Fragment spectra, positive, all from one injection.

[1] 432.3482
109.0941 7
120.0800 40 C8H10N+
135.0849 8
149.0627 6
152.0829 5
155.0123 7
158.9684 10
165.0903 8 C10H13O2+
166.0863 100 C9H12NO2+
167.0831 5
172.0817 8
184.8872 6
193.1994 9
226.9593 7
237.2229 6 C16H29O+
269.3017 6
285.2757 8
298.7650 6
311.2880 6
312.1850 5
340.3565 6
340.7976 6
372.8031 5
386.3361 8
391.1658 5
393.2455 6
411.2667 6
430.3785 6
432.3427 17 C27H46NO3+ precursor
The ion is C27H46NO3+. Confidence 0.98. Observed at 477 s.

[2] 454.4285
109.0991 6
111.1163 7 C8H15+
121.0908 9
135.1165 7 C10H15+
144.0884 9
184.8872 6
236.2209 5
252.2781 7
252.8837 7
264.2075 5
264.2708 100 C18H34N+
265.2781 11
271.3211 7
279.1654 5
282.2812 31 C18H36NO+
300.8413 5
313.2258 10
313.2755 5 C19H37O3+
413.2638 19
418.3890 9
436.3087 11
436.4117 57 C28H54NO2+ loss of H2O
437.2872 5
437.3773 6
437.4128 25
437.4506 15
452.3647 5
Fragments are those of a ceramide. Mass fits Cer 28:1;O2, C28H55NO3, as [M+H]+. Observed at 491 s.

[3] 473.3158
115.0583 6
130.9998 3
131.0816 7
147.1165 4 C11H15+
171.0130 9
185.0163 5
249.0680 34
250.0707 4
305.0798 4
305.1317 43 C17H22O3P+
306.1329 5
307.1137 5
336.9274 4
354.3382 5
361.1934 100 C21H30O3P+
362.1919 8
363.1987 4
401.1891 8
413.1897 4
413.2474 4
416.0530 5
417.2553 37 C25H38O3P+ loss of C4H8
418.2646 12
420.7155 5
443.7868 11
454.7645 7
471.3516 6
473.3152 70 C29H46O3P+ precursor
Likely formula C29H45O3P ([M+H]+, ion C29H46O3P+). Likely class: Benzene and substituted derivatives. Confidence 0.91. Observed at 493 s.
Chance of each structure for C29H45O3P [M+H]+: CC(C)(C)c1ccc(OP(C)(=O)Oc2ccc(C(C)(C)C)cc2C(C)(C)C)c(C(C)(C)C)c1 0.25 | bis(2,4-ditert-butylphenyl) methyl phosphite, COP(Oc1ccc(C(C)(C)C)cc1C(C)(C)C)Oc1ccc(C(C)(C)C)cc1C(C)(C)C 0.14 | Cc1cc(C(C)(C)C)c(OP(O)Oc2ccc(C(C)(C)C)cc2C(C)(C)C)c(C(C)(C)C)c1 0.11 | other 0.50

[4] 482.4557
81.0678 5
87.9728 5
90.9771 4
121.1012 4 C9H13+
169.0983 4
184.8895 8
201.1842 4 C12H25O2+
224.2309 5
225.2442 6
236.2357 57 C16H30N+
237.2412 5
247.2402 4 C18H31+
252.2703 8 C17H34N+
254.2416 12
255.2681 6 C17H35O+
264.2327 8 C17H30NO+
264.2695 86 C18H34N+
265.2724 24
267.2425 5
282.2808 11 C18H36NO+
283.2791 12
284.2926 3
300.8098 6
331.0069 3
340.3269 4
342.7499 4
349.7234 4
434.4329 11 C29H56NO+ loss of CH4O2
443.3003 4
446.4341 13 C30H56NO+ loss of 2 H2O
447.4307 6
448.4340 4
464.4472 100 C30H58NO2+ loss of H2O
465.3770 6
465.4553 28
480.5283 5
Lipid: Cer 30:1;O2 (C30H59NO3, [M+H]+). Observed at 519 s.

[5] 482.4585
93.0234 2
107.9670 1
169.0491 2
184.8915 3
190.0099 1
192.1674 2
200.2039 5
201.1989 1
208.2096 2
213.0733 1
219.1123 2
224.2418 4
226.2152 1
235.1120 1
236.2378 50 C16H30N+
237.2415 8
248.2328 1
252.2696 8 C17H34N+
254.2478 9 C16H32NO+
264.2698 97 C18H34N+
265.2745 21
282.2808 24 C18H36NO+
283.2763 3
342.7769 2
371.9174 1
434.4199 2
435.4333 2
446.4351 14 C30H56NO+ loss of 2 H2O
447.4336 7
461.4402 1
464.2738 2
464.4463 100 C30H58NO2+ loss of H2O
465.3244 2
465.4500 43
466.4518 8
479.7425 1
[M+H]+ of Cer 30:1;O2, C30H59NO3 (rule-based lipid annotation). Sum composition; the individual chains are not resolved. Observed at 520 s.

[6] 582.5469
82.0687 2
184.8904 3
186.1309 1
207.1710 1
209.2348 1
252.2707 13 C17H34N+
253.2728 3
257.2099 2
264.2696 100 C18H34N+
265.2715 26
266.2724 2
267.2903 2
281.0442 1
282.2786 16 C18H36NO+
283.2551 1
283.2846 4
345.9160 1
406.7465 2
414.9867 1
513.9969 1
516.5023 1
516.5311 2
528.4868 2
528.5131 2
529.5211 2
546.5281 9 C36H68NO2+ loss of 2 H2O
547.5232 3
548.5280 3
564.3190 1
564.4323 1
564.5369 96 C36H70NO3+ loss of H2O
565.4715 3
565.5411 36
566.5447 9
579.3543 1
579.5154 2
Likely formula C36H71NO4 ([M+H]+, ion C36H72NO4+). Confidence 0.99. Observed at 521 s.

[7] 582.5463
109.1012 2
135.1166 3
137.1320 1
252.2699 18 C17H34N+
253.2737 2
264.2688 98 C18H34N+
265.2727 20
266.2761 2
282.2439 2
282.2805 13 C18H36NO+
283.2848 3
441.3012 1
516.5151 2
517.5059 2
528.5138 4
529.5112 2
546.5243 9 C36H68NO2+ loss of 2 H2O
547.5344 5
548.5173 1
564.3935 2
564.5372 100 C36H70NO3+ loss of H2O
565.4345 1
565.5374 40
566.5386 14
567.5399 1
579.4253 1
579.5283 2
582.5453 2 C36H72NO4+ precursor
Likely formula C36H71NO4 ([M+H]+, ion C36H72NO4+). Confidence 1.00. Observed at 522 s.

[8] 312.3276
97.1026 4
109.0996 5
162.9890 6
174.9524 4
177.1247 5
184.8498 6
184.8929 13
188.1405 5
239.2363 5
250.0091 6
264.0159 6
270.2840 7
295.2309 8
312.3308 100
Unassigned. Observed at 527 s.

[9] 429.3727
85.0032 3
90.9758 11
97.1036 4
111.1209 3
116.0568 4
123.0843 7
124.1190 3
137.0976 7 C9H13O+
149.0963 11 C10H13O+
150.1037 4
163.1122 9 C11H15O+
165.0916 58 C10H13O2+
165.1732 3
166.0926 7
175.1124 9 C12H15O+
177.0917 10 C11H13O2+
183.1201 3
187.1109 4 C13H15O+
190.9047 4
191.1073 12 C12H15O2+
205.0854 4
205.1215 5 C13H17O2+
215.1424 6 C15H19O+
216.2747 3
219.1364 4 C14H19O2+
220.1415 4
226.9501 9
233.1523 4 C15H21O2+
247.1686 5 C16H23O2+
304.2337 4
317.2902 4
359.2985 3
401.3303 3
427.1831 4
427.3037 7
429.3716 100 C29H49O2+ precursor
The ion is C29H49O2+. Confidence 0.95. Observed at 537 s.

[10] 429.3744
90.9759 15
95.0877 3
109.1013 9 C8H13+
117.0957 5
123.0772 5
123.1063 4
127.1523 3
131.0848 6 C10H11+
135.0801 3 C9H11O+
137.0946 3
149.0959 10 C10H13O+
151.0776 6
151.1443 3
158.9675 3
163.1125 16 C11H15O+
164.1160 8
165.0903 49 C10H13O2+
166.0789 4
176.1180 3
177.0916 9 C11H13O2+
191.1063 9 C12H15O2+
192.0815 3
199.1299 5
201.1311 9
203.1095 4
205.1203 13
219.1395 13 C14H19O2+
226.9511 9
233.1498 8
247.1781 5
261.0689 4
310.9311 4
311.2625 4
311.2959 9 C20H39O2+
427.3059 4
429.3739 100 C29H49O2+ precursor
The ion is C29H49O2+. Confidence 0.93. Observed at 544 s.

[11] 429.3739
83.0871 3
85.1006 2 C6H13+
90.9755 3
121.0937 2
137.0627 3
137.1360 2
149.0980 4
163.1116 6 C11H15O+
165.0557 2
165.0924 53 C10H13O2+
166.0934 8
169.0330 3
175.0782 3
175.1127 7 C12H15O+
176.0820 3
177.0923 12 C11H13O2+
177.1285 2
187.1510 2
189.0925 2
189.1309 3
190.1003 3
191.1039 7
201.1284 4 C14H17O+
203.1062 3 C13H15O2+
205.1252 9
207.0980 2
219.1405 5
226.9514 4
233.1588 4
289.2057 3
291.3090 2
303.2328 3 C20H31O2+
359.3000 4
386.2141 2
427.2953 7
429.3716 100 C29H49O2+ precursor
The ion is C29H49O2+. Confidence 0.92. Observed at 545 s.

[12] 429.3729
80.9503 1
86.1070 2
90.9782 3
107.9731 2
123.0847 2
131.0854 2 C10H11+
137.0981 2
149.0956 2 C10H13O+
158.9653 2
163.1113 7 C11H15O+
165.0919 33 C10H13O2+
166.0982 3
167.0693 6
175.0726 2
175.1494 1 C13H19+
177.0880 5
188.1201 1
189.0898 2 C12H13O2+
190.9011 1
191.1068 6 C12H15O2+
201.1184 2
204.1145 2
205.1224 6 C13H17O2+
219.1400 8 C14H19O2+
219.1746 1 C15H23O+
226.9534 5
227.9514 2
233.1514 2
247.1715 2 C16H23O2+
275.2002 2 C18H27O2+
303.2328 2 C20H31O2+
317.2441 1
401.3413 4 C27H45O2+ loss of C2H4
411.3533 1
427.3090 3
429.3739 100 C29H49O2+ precursor
The ion is C29H49O2+. Confidence 0.97. Observed at 546 s.

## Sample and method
Species: Homo sapiens
Mass spectrometer: impact
Time: day 18
Method: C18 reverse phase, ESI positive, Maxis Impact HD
Clinical group: healthy
Extract: ethanol-water (9:1)
Material: feces
Project: Malawi Legume Study
